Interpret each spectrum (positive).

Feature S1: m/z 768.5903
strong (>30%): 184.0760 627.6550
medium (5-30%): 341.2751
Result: Ion formula C44H83NO7P+; adduct and structure open. Likely class: Glycerophospholipids. (p = 1.00). RT = 27.2 min.
Annotated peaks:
  184.0760 C12H10NO+

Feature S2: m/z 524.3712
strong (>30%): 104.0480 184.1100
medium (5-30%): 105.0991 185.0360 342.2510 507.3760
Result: Ion formula C26H55NO7P+; adduct and structure open. (p = 0.91). RT = 27.6 min.
Annotated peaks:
  185.0360 C8H10O3P+
  184.1100 C6H19NO3P+

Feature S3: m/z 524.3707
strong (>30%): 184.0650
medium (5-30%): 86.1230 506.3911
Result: Ion formula C26H55NO7P+; adduct and structure open. Likely class: Glycerophospholipids. (p = 0.97). RT = 27.6 min

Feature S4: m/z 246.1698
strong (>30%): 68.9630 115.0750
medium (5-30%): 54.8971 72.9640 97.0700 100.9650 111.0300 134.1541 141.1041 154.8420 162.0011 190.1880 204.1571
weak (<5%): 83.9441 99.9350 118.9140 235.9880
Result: Ion formula C12H24NO4+; adduct and structure open. (p = 0.92). RT = 27.5 min.
Annotated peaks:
  115.0750 C6H11O2+

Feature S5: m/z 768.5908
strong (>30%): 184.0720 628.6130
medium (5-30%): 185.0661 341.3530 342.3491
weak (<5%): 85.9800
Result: Lipid: PC O-36:4 (C44H82NO7P, [M+H]+). RT = 27.2 min.
Annotated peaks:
  184.0720 C5H15NO4P+

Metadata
Organism: Homo sapiens
Instrument: Orbitrap Eclipse
Preparation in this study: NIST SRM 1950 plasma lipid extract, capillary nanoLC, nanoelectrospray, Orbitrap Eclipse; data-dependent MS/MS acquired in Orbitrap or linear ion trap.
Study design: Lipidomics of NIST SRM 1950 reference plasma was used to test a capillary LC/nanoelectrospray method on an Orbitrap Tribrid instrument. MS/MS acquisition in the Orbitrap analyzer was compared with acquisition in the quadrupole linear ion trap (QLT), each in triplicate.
Method: MS/MS in quadrupole linear ion trap
Material: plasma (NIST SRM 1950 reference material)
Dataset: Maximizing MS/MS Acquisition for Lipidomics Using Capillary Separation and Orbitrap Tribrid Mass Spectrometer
